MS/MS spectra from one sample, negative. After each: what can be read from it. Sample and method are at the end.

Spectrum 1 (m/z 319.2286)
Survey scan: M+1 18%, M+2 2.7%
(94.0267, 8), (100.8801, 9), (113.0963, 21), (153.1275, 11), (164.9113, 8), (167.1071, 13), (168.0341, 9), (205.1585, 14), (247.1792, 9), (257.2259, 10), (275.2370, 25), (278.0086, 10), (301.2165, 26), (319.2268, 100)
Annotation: Composition C20H31O3-; not identified further. RT 9.9 min. CE 35.
Peaks:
  319.2268 = C20H31O3- precursor
  301.2165 = C20H29O2- (loss of H2O)
  275.2370 = C19H31O- (loss of CO2)
  257.2259 = C19H29- (loss of CH2O3)
  205.1585 = C14H21O-
  167.1071 = C10H15O2-
  153.1275 = C10H17O-
  113.0963 = C7H13O-

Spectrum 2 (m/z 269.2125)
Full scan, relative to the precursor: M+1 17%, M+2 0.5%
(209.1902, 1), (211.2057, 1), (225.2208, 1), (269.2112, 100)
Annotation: Composition C16H29O3-; not identified further. May be an in-source fragment. RT 10.3 min. CE 35.
Peaks:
  269.2112 = C16H29O3- precursor
  225.2208 = C15H29O- (loss of CO2)
  211.2057 = C14H27O- (loss of C2H2O2)
  209.1902 = C14H25O- (loss of C2H4O2)

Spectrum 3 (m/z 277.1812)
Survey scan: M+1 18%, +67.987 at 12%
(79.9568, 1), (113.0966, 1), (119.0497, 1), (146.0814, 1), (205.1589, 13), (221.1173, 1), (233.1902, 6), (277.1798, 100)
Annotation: Composition C17H25O3-; not identified further. RT 10.0 min. CE 35.
Peaks:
  277.1798 = C17H25O3- precursor
  233.1902 = C16H25O- (loss of CO2)
  221.1173 = C13H17O3- (loss of C4H8)
  205.1589 = C14H21O- (loss of C3H4O2)
  119.0497 = C8H7O-
  113.0966 = C7H13O-

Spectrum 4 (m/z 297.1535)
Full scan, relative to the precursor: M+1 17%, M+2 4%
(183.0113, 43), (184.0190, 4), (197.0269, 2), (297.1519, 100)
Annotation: Ion C16H25O3S-, likely [M-H]- of C16H26O3S; structure open. Likely class: Benzene and substituted derivatives. RT 10.0 min. CE 35.
Candidates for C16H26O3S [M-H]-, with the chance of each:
  0.19 4-decan-3-ylbenzenesulfonic acid, CCCCCCCC(CC)c1ccc(S(=O)(=O)O)cc1
  0.07 4-decan-2-ylbenzenesulfonic acid, CCCCCCCCC(C)c1ccc(S(=O)(=O)O)cc1
  0.05 4-decylbenzenesulfonic acid, CCCCCCCCCCc1ccc(S(=O)(=O)O)cc1
  0.04 4-decan-5-ylbenzenesulfonic acid, CCCCCC(CCCC)c1ccc(S(=O)(=O)O)cc1
  0.04 C10-LAS, CCCCCCC(CCC)c1ccc(S(=O)(=O)O)cc1
  0.61 none of these
Peaks:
  297.1519 = C16H25O3S- precursor
  197.0269 = C9H9O3S-
  184.0190 = C8H8O3S-•
  183.0113 = C8H7O3S-

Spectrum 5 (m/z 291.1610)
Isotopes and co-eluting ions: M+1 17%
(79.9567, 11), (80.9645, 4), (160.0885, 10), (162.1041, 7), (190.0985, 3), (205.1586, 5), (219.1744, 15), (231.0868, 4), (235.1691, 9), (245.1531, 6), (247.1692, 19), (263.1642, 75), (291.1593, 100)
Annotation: Composition C17H23O4-; not identified further. RT 9.8 min. CE 35.
Peaks:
  291.1593 = C17H23O4- precursor
  263.1642 = C16H23O3- (loss of CO)
  247.1692 = C16H23O2- (loss of CO2)
  245.1531 = C16H21O2- (loss of CH2O2)
  235.1691 = C15H23O2- (loss of C2O2)
  219.1744 = C15H23O- (loss of C2O3)
  205.1586 = C14H21O- (loss of C3H2O3)
  160.0885 = C11H12O-•

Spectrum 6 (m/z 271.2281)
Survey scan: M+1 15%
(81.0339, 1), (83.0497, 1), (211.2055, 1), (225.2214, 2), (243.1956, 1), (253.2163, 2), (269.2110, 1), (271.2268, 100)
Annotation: Composition C16H31O3-; not identified further. RT 10.4 min. CE 35.
Peaks:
  271.2268 = C16H31O3- precursor
  253.2163 = C16H29O2- (loss of H2O)
  243.1956 = C14H27O3- (loss of C2H4)
  225.2214 = C15H29O- (loss of CH2O2)
  211.2055 = C14H27O- (loss of C2H4O2)
  83.0497 = C5H7O-
  81.0339 = C5H5O-

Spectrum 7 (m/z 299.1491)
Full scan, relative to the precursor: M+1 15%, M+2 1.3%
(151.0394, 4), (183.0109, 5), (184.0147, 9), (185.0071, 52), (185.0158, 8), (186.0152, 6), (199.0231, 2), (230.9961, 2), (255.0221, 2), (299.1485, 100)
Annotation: No confident match or formula. RT 10.2 min. CE 35.

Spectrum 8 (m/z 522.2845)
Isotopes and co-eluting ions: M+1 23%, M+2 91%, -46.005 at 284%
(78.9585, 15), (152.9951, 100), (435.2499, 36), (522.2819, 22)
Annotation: LPS 18:1, C24H46NO9P, [M-H]- (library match). RT 10.3 min. CE 35.
Peaks:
  522.2819 = C24H45NO9P- precursor
  435.2499 = C21H40O7P- (loss of C3H5NO2)
  152.9951 = C3H6O5P-
  78.9585 = O3P-

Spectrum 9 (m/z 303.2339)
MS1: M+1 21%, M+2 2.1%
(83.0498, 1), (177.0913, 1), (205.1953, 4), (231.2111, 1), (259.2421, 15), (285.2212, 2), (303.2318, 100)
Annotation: Composition C20H31O2-; not identified further. May be an in-source fragment. RT 9.9 min. CE 35.
Peaks:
  303.2318 = C20H31O2- precursor
  285.2212 = C20H29O- (loss of H2O)
  259.2421 = C19H31- (loss of CO2)
  231.2111 = C17H27- (loss of C3H4O2)
  205.1953 = C15H25- (loss of C5H6O2)
  177.0913 = C11H13O2-
  83.0498 = C5H7O-

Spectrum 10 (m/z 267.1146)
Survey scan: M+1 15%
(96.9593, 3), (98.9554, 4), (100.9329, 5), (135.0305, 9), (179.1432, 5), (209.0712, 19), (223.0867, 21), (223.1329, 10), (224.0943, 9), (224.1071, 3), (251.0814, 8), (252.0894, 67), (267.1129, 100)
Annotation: Ion C16H15N2O2-, likely [M-H]- of C16H16N2O2; structure open. RT 9.9 min. CE 35.
Candidates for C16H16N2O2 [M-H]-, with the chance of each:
  0.24 CC1=CC(C)=NC1=C1C(=O)C(c2[nH]c(C)cc2C)C1=O
  0.14 CC1=CC(C)N2C(=O)C3=C4C(C)=CC(C)N4C(=O)C3=C12
  0.04 C=C1C=C(C)c2cc3c(C)cc(O)nc3c(O)c2N1C
  0.58 none of these
Peaks:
  267.1129 = C16H15N2O2- precursor
  252.0894 = C15H12N2O2-•
  251.0814 = C15H11N2O2- (loss of CH4)
  224.1071 = C15H14NO- (loss of HNCO)
  224.0943 = C14H12N2O-•
  223.0867 = C14H11N2O- (loss of C2H4O)
  209.0712 = C13H9N2O- (loss of C3H6O)

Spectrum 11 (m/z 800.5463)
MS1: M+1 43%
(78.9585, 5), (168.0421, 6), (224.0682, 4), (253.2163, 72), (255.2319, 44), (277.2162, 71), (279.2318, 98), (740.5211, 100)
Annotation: Lipid: PC 34:3 (C42H78NO8P, [M+HCOO]-). RT 10.3 min. CE 35.
Peaks:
  740.5211 = C41H75NO8P- (loss of C2H4O2)
  279.2318 = C18H31O2-
  277.2162 = C18H29O2-
  255.2319 = C16H31O2-
  253.2163 = C16H29O2-
  224.0682 = C7H15NO5P-
  168.0421 = C4H11NO4P-
  78.9585 = O3P-

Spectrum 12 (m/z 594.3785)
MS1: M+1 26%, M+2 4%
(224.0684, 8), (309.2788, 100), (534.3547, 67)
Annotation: LPC 20:1, C28H56NO7P, [M+HCOO]-; lysophosphatidylcholine by its class-specific fragments. RT 10.1 min. CE 35.
Peaks:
  534.3547 = C27H53NO7P- (loss of C2H4O2)
  309.2788 = C20H37O2-
  224.0684 = C7H15NO5P-

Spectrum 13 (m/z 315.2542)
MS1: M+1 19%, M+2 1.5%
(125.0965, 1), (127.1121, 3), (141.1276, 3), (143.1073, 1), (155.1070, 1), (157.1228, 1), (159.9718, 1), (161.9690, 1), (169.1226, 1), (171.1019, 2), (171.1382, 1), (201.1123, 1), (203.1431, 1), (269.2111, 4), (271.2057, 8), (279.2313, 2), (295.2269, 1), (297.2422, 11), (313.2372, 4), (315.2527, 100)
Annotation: Composition C18H35O4-; not identified further. May be an in-source fragment. RT 10.3 min. CE 35.
Peaks:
  315.2527 = C18H35O4- precursor
  297.2422 = C18H33O3- (loss of H2O)
  279.2313 = C18H31O2- (loss of 2 H2O)
  269.2111 = C16H29O3- (loss of C2H6O)
  201.1123 = C10H17O4-
  171.1382 = C10H19O2-
  171.1019 = C9H15O3-
  169.1226 = C10H17O2-
  157.1228 = C9H17O2-
  155.1070 = C9H15O2-
  143.1073 = C8H15O2-
  141.1276 = C9H17O-
  127.1121 = C8H15O-
  125.0965 = C8H13O-

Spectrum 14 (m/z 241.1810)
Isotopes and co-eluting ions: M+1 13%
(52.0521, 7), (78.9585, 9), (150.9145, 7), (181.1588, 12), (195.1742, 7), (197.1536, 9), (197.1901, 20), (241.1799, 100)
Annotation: Composition C14H25O3-; not identified further. RT 10.3 min. CE 35.
Peaks:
  241.1799 = C14H25O3- precursor
  197.1901 = C13H25O- (loss of CO2)
  197.1536 = C12H21O2- (loss of C2H4O)
  195.1742 = C13H23O- (loss of CH2O2)
  181.1588 = C12H21O- (loss of C2H4O2)

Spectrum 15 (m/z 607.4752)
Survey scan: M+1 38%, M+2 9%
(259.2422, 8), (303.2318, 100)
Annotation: Composition C40H63O4-; not identified further. RT 9.9 min. CE 35.
Peaks:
  303.2318 = C20H31O2-
  259.2422 = C19H31-

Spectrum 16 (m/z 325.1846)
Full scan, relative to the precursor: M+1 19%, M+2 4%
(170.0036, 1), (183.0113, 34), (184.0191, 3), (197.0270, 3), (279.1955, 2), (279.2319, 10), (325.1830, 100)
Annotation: Composition C18H29O3S-; not identified further. Likely class: Benzene and substituted derivatives. RT 10.1 min. CE 35.
Peaks:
  325.1830 = C18H29O3S- precursor
  279.1955 = C17H27O3- (loss of CH2S)
  197.0270 = C9H9O3S-
  183.0113 = C8H7O3S-

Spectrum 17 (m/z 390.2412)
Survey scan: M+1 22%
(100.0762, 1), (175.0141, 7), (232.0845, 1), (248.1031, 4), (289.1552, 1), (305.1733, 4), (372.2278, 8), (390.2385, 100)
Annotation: Ion C21H32N3O4-, likely [M-H]- of C21H33N3O4; structure open. RT 9.9 min. CE 35.
Candidates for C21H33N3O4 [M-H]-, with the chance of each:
  0.14 CC(C)(C)C(=O)Nc1cc(NC(=O)C(C)(C)C)c(O)c(NC(=O)C(C)(C)C)c1 (in silico)
  0.06 CC(C)(C)NC(=O)c1cc(NC(=O)C(C)(C)C)c(O)c(NC(=O)C(C)(C)C)c1
  0.03 CC(C)(C)NC(=O)c1cc(NC(=O)C(C)(C)C)cc(NC(=O)C(C)(C)C)c1O
  0.77 none of these
Peaks:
  390.2385 = C21H32N3O4- precursor
  372.2278 = C21H30N3O3- (loss of H2O)
  305.1733 = C18H25O4- (loss of C3H7N3)
  289.1552 = C16H21N2O3-
  248.1031 = C12H14N3O3-
  232.0845 = C12H12N2O3-•
  100.0762 = C5H10NO-

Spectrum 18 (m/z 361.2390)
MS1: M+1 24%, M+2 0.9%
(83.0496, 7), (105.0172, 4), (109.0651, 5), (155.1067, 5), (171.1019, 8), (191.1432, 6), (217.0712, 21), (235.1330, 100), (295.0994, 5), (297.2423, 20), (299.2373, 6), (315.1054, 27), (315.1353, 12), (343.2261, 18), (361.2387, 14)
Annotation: Ion C22H33O4-, likely [M-H]- of C22H34O4; structure open. RT 10.0 min. CE 35.
Candidates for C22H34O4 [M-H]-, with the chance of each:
  0.12 C=CC1CC(=O)C(CC=CCCCC(=O)O)C1C=CC(O)CCCCC
  0.04 O=C(O)CCCC=CCC1C2CCC(O2)C1C=CC(O)C1CCCCC1
  0.84 none of these
Peaks:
  361.2387 = C22H33O4- precursor
  343.2261 = C22H31O3- (loss of H2O)
  299.2373 = C21H31O- (loss of CH2O3)
  235.1330 = C14H19O3-
  191.1432 = C13H19O-
  171.1019 = C9H15O3-
  155.1067 = C9H15O2-
  109.0651 = C7H9O-
  83.0496 = C5H7O-

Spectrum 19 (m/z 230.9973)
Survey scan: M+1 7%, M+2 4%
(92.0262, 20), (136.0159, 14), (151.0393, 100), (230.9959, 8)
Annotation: Ion C8H7O6S-, likely [M-H]- of C8H8O6S; structure open. RT 10.0 min. CE 35.
Candidates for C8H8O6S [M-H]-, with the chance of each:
  0.49 methyl-4-hydroxybenzoate O-sulfate, COC(=O)c1ccc(OS(=O)(=O)O)cc1
  0.04 Vanillin-4-sulfate, COc1cc(C=O)ccc1OS(=O)(=O)O
  0.03 COC(=O)c1cccc(OS(=O)(=O)O)c1 (in silico)
  0.44 none of these
Peaks:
  230.9959 = C8H7O6S- precursor
  151.0393 = C8H7O3- (loss of SO3)
  136.0159 = C7H4O3-•
  92.0262 = C6H4O-•

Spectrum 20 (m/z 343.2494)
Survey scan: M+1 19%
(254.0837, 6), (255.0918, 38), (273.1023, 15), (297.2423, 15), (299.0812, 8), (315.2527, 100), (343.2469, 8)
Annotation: Composition C19H35O5-; not identified further. RT 10.2 min. CE 35.
Peaks:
  343.2469 = C19H35O5- precursor
  315.2527 = C18H35O4- (loss of CO)
  297.2423 = C18H33O3- (loss of CH2O2)

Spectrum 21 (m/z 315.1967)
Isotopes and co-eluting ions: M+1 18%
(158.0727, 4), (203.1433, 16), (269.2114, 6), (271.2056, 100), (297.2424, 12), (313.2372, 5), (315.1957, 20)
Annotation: Composition C20H27O3-; not identified further. RT 10.2 min. CE 35.
Peaks:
  315.1957 = C20H27O3- precursor
  271.2056 = C19H27O- (loss of CO2)
  203.1433 = C14H19O-

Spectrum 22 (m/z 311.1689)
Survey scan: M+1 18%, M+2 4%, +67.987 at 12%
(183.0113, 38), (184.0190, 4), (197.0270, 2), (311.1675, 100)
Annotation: Composition C17H27O3S-; not identified further. RT 10.1 min. CE 35.
Peaks:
  311.1675 = C17H27O3S- precursor
  197.0270 = C9H9O3S-
  183.0113 = C8H7O3S-

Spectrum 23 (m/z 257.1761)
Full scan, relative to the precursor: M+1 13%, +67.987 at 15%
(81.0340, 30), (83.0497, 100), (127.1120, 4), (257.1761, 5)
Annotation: Ion C14H25O4-, likely [M-H]- of C14H26O4; structure open. RT 10.1 min. CE 35.
Peaks:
  257.1761 = C14H25O4- precursor
  127.1120 = C8H15O-
  83.0497 = C5H7O-
  81.0340 = C5H5O-

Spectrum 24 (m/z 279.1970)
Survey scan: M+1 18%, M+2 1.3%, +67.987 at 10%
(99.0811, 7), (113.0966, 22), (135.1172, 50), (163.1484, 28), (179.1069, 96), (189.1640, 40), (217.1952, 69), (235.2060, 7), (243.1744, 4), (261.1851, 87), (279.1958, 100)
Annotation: Lipid FA 17:3;O (C17H28O3, [M-H]-), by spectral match. RT 10.1 min. CE 35.
Peaks:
  279.1958 = C17H27O3- precursor
  261.1851 = C17H25O2- (loss of H2O)
  235.2060 = C16H27O- (loss of CO2)
  217.1952 = C16H25- (loss of CH2O3)
  189.1640 = C14H21- (loss of C3H6O3)
  179.1069 = C11H15O2-
  163.1484 = C12H19-
  135.1172 = C10H15-
  113.0966 = C7H13O-

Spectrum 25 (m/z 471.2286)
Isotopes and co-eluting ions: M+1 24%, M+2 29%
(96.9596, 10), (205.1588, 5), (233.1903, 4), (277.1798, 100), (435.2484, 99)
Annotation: Ion C23H36ClN2O6-, likely [M+Cl]- of C23H36N2O6; structure open. Likely class: Carboxylic acids and derivatives. RT 9.8 min. CE 35.
Candidates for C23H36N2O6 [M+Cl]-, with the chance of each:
  0.21 CC(C)(C)c1cc(CCC(=O)OCCNC(=O)C(=O)NCCO)cc(C(C)(C)C)c1O (in silico)
  0.79 none of these
Peaks:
  435.2484 = C23H35N2O6- (loss of HCl)
  277.1798 = C17H25O3-
  233.1903 = C16H25O-
  205.1588 = C14H21O-

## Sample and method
Organism or sample type: Homo sapiens
MS platform: Thermo Fusion Tribrid Orbitrap
Study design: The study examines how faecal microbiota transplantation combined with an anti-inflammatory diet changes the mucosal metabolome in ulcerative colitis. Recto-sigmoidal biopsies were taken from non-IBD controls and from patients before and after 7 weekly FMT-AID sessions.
Treatment: before FMT-AID
Clinical group: ulcerative colitis
Material: colon biopsy
Sample metadata: sample source: Biopsy; factor: Pre-FMT
Title: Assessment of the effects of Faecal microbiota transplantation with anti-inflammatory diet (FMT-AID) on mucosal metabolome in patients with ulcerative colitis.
